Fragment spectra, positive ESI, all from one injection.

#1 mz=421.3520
S above 50% of base peak | 89.0602
M 10-50% | 85.1017 [C6H13+]	133.0860	180.9896	195.1227 [C8H19O5+]	239.1485 [C10H23O6+]	255.2317
W below 10% | 171.1378 [C10H19O2+]	177.1121	377.3257 [C21H45O5+ (loss of C2H4O)]
Likely formula C23H48O6 ([M+H]+, ion C23H49O6+). Class: Organooxygen compounds. (p = 0.95). RT = 5.7 min.
Ranked candidates for C23H48O6 [M+H]+: 2-[2-[2-[2-(2-tridecoxyethoxy)ethoxy]ethoxy]ethoxy]ethanol, CCCCCCCCCCCCCOCCOCCOCCOCCOCCO: 0.30; CCCCCCC(C)CCCCCOCCOCCOCCOCCOCCO (in silico): 0.03; other: 0.67

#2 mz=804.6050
S above 50% of base peak | 89.0602 [C4H9O2+]	133.0860 [C6H13O3+]
M 10-50% | 85.1018 [C6H13+]	87.0446 [C4H7O2+]	117.0913 [C6H13O2+]	177.1121 [C8H17O4+]	707.4918
W below 10% | 90.0636	97.1016 [C7H13+]	708.4944
Likely formula C40H82O14 ([M+NH4]+, ion C40H86NO14+). Class: Organooxygen compounds. (p = 0.92). RT = 5.7 min.
Ranked candidates for C40H82O14 [M+NH4]+: CCCCCCCCCCCCCCOCCOCCOCCOCCOCCOCCOCCOCCOCCOCCOCCOCCOCCO: 0.49; other: 0.51

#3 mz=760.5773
S above 50% of base peak | 89.0602 [C4H9O2+]	133.0860 [C6H13O3+]
M 10-50% | 85.1018 [C6H13+]	87.0446 [C4H7O2+]	117.0912 [C6H13O2+]	177.1121 [C8H17O4+]	663.4648
W below 10% | 97.1016 [C7H13+]	285.2785 [C18H37O2+]	664.4686
Likely formula C38H78O13 ([M+NH4]+, ion C38H82NO13+). Class: Organooxygen compounds. (p = 0.97). RT = 5.7 min.
Ranked candidates for C38H78O13 [M+NH4]+: CCCCCCCCCCCCCCOCCOCCOCCOCCOCCOCCOCCOCCOCCOCCOCCOCCO: 0.30; other: 0.70

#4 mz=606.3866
S above 50% of base peak | 89.0602 [C4H9O2+]	133.0860 [C6H13O3+]
M 10-50% | 85.1017 [C6H13+]	177.1121 [C8H17O4+]	327.2010 [C14H31O8+]	509.4046 [C27H57O8+ (loss of H3NO3S)]	510.4082	526.4310
W below 10% | 271.2630 [C17H35O2+]	315.2890 [C19H39O3+]
Likely formula C27H56O11S ([M+NH4]+, ion C27H60NO11S+). Class: Organic sulfuric acids and derivatives. (p = 0.90). RT = 5.7 min.
Ranked candidates for C27H56O11S [M+NH4]+: CCCCCCCCCCCCCOCCOCCOCCOCCOCCOCCOCCOS(=O)(=O)O: 0.47; other: 0.53

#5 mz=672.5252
S above 50% of base peak | 89.0602 [C4H9O2+]	133.0860 [C6H13O3+]
M 10-50% | 85.1017 [C6H13+]	177.1121 [C8H17O4+]
W below 10% | 87.0446 [C4H7O2+]	90.0635	97.1017 [C7H13+]	117.0913 [C6H13O2+]	134.0893	285.2786 [C18H37O2+]
Likely formula C34H70O11 ([M+NH4]+, ion C34H74NO11+). Class: Organooxygen compounds. (p = 0.93). RT = 5.7 min

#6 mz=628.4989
S above 50% of base peak | 89.0602 [C4H9O2+]	133.0860 [C6H13O3+]
M 10-50% | 85.1017 [C6H13+]	177.1120 [C8H17O4+]
W below 10% | 83.0861 [C6H11+]	87.0446 [C4H7O2+]	97.1016 [C7H13+]	117.0912 [C6H13O2+]	285.2784 [C18H37O2+]	611.4726 [C32H67O10+ (loss of NH3)]
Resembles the [M+NH4]+ spectrum of Polidocanol (CCCCCCCCCCCCOCCOCCOCCOCCOCCOCCOCCOCCOCCO, m/z 600.4681); the precursor differs by +C2H4. (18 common, 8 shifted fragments) So [M+NH4]+ of C32H66O10. Likely change: C2H4 more (chain two carbons longer, or two methyls). The link is tentative. RT = 5.8 min

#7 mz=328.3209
S above 50% of base peak | 90.0919 [C4H12NO+]	256.2633 [C16H34NO+ (loss of C4H8O)]
M 10-50% | 95.0859 [C7H11+]	257.2665	328.3211 [C20H42NO2+ (precursor)]
W below 10% | 81.0705 [C6H9+]	83.0860 [C6H11+]	85.1018 [C6H13+]	109.1016 [C8H13+]	311.2936 [C20H39O2+ (loss of NH3)]
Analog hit: a known compound | CCCCCCCCCCCCCCCCC(=O)OCC(C)(C)N | [M+H]+ | delta -14.0157 | -CH2. 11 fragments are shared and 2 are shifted. That gives C20H41NO2 ([M+H]+). The formula is firmer than the structure. RT = 5.8 min

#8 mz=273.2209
S above 50% of base peak | 273.2212 [C19H29O+ (precursor)]
W below 10% | 90.0554	95.0860 [C7H11+]	97.0653 [C6H9O+]	109.1016 [C8H13+]	111.0808 [C7H11O+]	123.0807	149.0960 [C10H13O+]	165.1274 [C11H17O+]	201.1637 [C15H21+ (loss of C4H8O)]
Likely formula C19H28O ([M+H]+, ion C19H29O+). (p = 0.91). RT = 5.8 min

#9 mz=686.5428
S above 50% of base peak | 89.0602 [C4H9O2+]	133.0860 [C6H13O3+]
M 10-50% | 85.1017 [C6H13+]	177.1122 [C8H17O4+]
W below 10% | 83.0861 [C6H11+]	87.0446 [C4H7O2+]	90.0635	97.1016 [C7H13+]	117.0913 [C6H13O2+]	134.0891
Likely formula C35H72O11 ([M+NH4]+, ion C35H76NO11+). Class: Organooxygen compounds. (p = 0.97). RT = 5.9 min.
Ranked candidates for C35H72O11 [M+NH4]+: CCCCCCCCCCCCCCCOCCOCCOCCOCCOCCOCCOCCOCCOCCOCCO: 0.61; other: 0.39

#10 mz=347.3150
S above 50% of base peak | 89.0602
M 10-50% | 85.1017 [C6H13+]	133.0859	151.0964 [C6H15O4+]
W below 10% | 83.0861	87.0454	90.0645	97.1016	107.0706 [C4H11O3+]	131.0719
Ion formula C20H43O4+; adduct and structure open. Class: Organooxygen compounds. (p = 1.00). RT = 5.9 min

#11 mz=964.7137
S above 50% of base peak | 89.0602 [C4H9O2+]	133.0860 [C6H13O3+]
M 10-50% | 85.1017 [C6H13+]	87.0446 [C4H7O2+]	117.0913 [C6H13O2+]	177.1121 [C8H17O4+]
W below 10% | 83.0861 [C6H11+]	90.0635	97.1016 [C7H13+]	131.0704 [C6H11O3+]
Likely formula C48H98O17 ([M+NH4]+, ion C48H102NO17+). (p = 0.96). RT = 5.9 min.
Ranked candidates for C48H98O17 [M+NH4]+: CCCCCCCCCCCCCCCCOCCOCCOCCOCCOCCOCCOCCOCCOCCOCCOCCOCCOCCOCCOCCOCCO: 0.30; other: 0.70

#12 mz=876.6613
S above 50% of base peak | 89.0602 [C4H9O2+]	133.0860 [C6H13O3+]
M 10-50% | 85.1018 [C6H13+]	87.0446 [C4H7O2+]	117.0913 [C6H13O2+]	177.1122 [C8H17O4+]
W below 10% | 83.0861 [C6H11+]	90.0636	97.1016 [C7H13+]	131.0704 [C6H11O3+]
Likely formula C44H90O15 ([M+NH4]+, ion C44H94NO15+). Class: Organooxygen compounds. (p = 0.96). RT = 5.9 min.
Ranked candidates for C44H90O15 [M+NH4]+: CCCCCCCCCCCCCCCCOCCOCCOCCOCCOCCOCCOCCOCCOCCOCCOCCOCCOCCOCCO: 0.43; other: 0.57

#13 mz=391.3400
S above 50% of base peak | 89.0602	149.0233
M 10-50% | 85.1017 [C6H13+]	133.0860	151.0965 [C6H15O4+]	195.1226 [C8H19O5+]
W below 10% | 107.0706 [C4H11O3+]	150.0267	167.0337	177.1120
Ion formula C22H47O5+; adduct and structure open. Class: Organooxygen compounds. Possibly formed in the source. (p = 1.00). RT = 6.0 min

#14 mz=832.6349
S above 50% of base peak | 89.0602 [C4H9O2+]	133.0860 [C6H13O3+]
M 10-50% | 85.1017 [C6H13+]	87.0446 [C4H7O2+]	117.0912 [C6H13O2+]	177.1121 [C8H17O4+]
W below 10% | 83.0861 [C6H11+]	90.0635	97.1016 [C7H13+]	313.3097
Likely formula C42H86O14 ([M+NH4]+, ion C42H90NO14+). Class: Organooxygen compounds. (p = 0.96). RT = 6.0 min.
Ranked candidates for C42H86O14 [M+NH4]+: CCCCCCCCCCCCCCCCOCCOCCOCCOCCOCCOCCOCCOCCOCCOCCOCCOCCOCCO: 0.30; other: 0.70

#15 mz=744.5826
S above 50% of base peak | 89.0602 [C4H9O2+]	133.0860 [C6H13O3+]
M 10-50% | 85.1017 [C6H13+]	117.0912 [C6H13O2+]	177.1121 [C8H17O4+]
W below 10% | 83.0861 [C6H11+]	87.0446 [C4H7O2+]	97.1016 [C7H13+]	221.1382 [C10H21O5+]	313.3099 [C20H41O2+]
Likely formula C38H78O12 ([M+NH4]+, ion C38H82NO12+). Class: Organooxygen compounds. (p = 0.96). RT = 6.0 min.
Ranked candidates for C38H78O12 [M+NH4]+: CCCCCCCCCCCCCCCCOCCOCCOCCOCCOCCOCCOCCOCCOCCOCCOCCO: 0.44; other: 0.56

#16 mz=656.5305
S above 50% of base peak | 89.0602	133.0860
M 10-50% | 85.1017 [C6H13+]	177.1121
W below 10% | 87.0446 [C4H7O2+]	90.0635	97.1017 [C7H13+]	117.0912 [C6H13O2+]	313.3097 [C20H41O2+]	639.5035 [C34H71O10+ (loss of NH3)]
Ion formula C34H74NO10+; adduct and structure open. Class: Organooxygen compounds. (p = 1.00). RT = 6.0 min

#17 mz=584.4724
S above 50% of base peak | 89.0602 [C4H9O2+]	133.0860 [C6H13O3+]
M 10-50% | 85.1017 [C6H13+]	177.1121 [C8H17O4+]
W below 10% | 87.0446 [C4H7O2+]	97.1016 [C7H13+]	117.0913 [C6H13O2+]	285.2786 [C18H37O2+]	371.2273 [C16H35O9+]	567.4467 [C30H63O9+ (loss of NH3)]
Ion formula C30H66NO9+; adduct and structure open. Class: Organooxygen compounds. (p = 1.00). RT = 6.0 min

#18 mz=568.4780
S above 50% of base peak | 89.0602	133.0860
M 10-50% | 85.1017 [C6H13+]	177.1121
W below 10% | 97.1016 [C7H13+]	117.0913 [C6H13O2+]	313.3097	327.2010 [C14H31O8+]	551.4516 [C30H63O8+ (loss of NH3)]	552.4553
Ion formula C30H66NO8+; adduct and structure open. Class: Organooxygen compounds. (p = 1.00). RT = 6.0 min

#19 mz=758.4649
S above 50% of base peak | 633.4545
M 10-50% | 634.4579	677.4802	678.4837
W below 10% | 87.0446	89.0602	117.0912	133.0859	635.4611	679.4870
No confident match or formula. RT = 6.1 min

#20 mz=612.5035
S above 50% of base peak | 89.0602	133.0860
M 10-50% | 85.1017 [C6H13+]	87.0446 [C4H7O2+]	177.1121	533.3135	612.5059 [C32H70NO9+ (precursor)]
W below 10% | 97.1017 [C7H13+]	117.0926	567.4455 [C30H63O9+ (loss of C2H7N)]
Likely formula C32H66O9 ([M+NH4]+, ion C32H70NO9+). Class: Organooxygen compounds. (p = 0.93). RT = 6.1 min.
Ranked candidates for C32H66O9 [M+NH4]+: CCCCCCCCCCCCCCCCOCCOCCOCCOCCOCCOCCOCCOCCO: 0.51; other: 0.49

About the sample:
Source: Homo sapiens
Acquired on: Q Exactive
Preparation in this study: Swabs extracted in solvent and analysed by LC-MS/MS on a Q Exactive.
Material: skin swab
Area: left
Data set: MS Group 3 through 3
Keywords: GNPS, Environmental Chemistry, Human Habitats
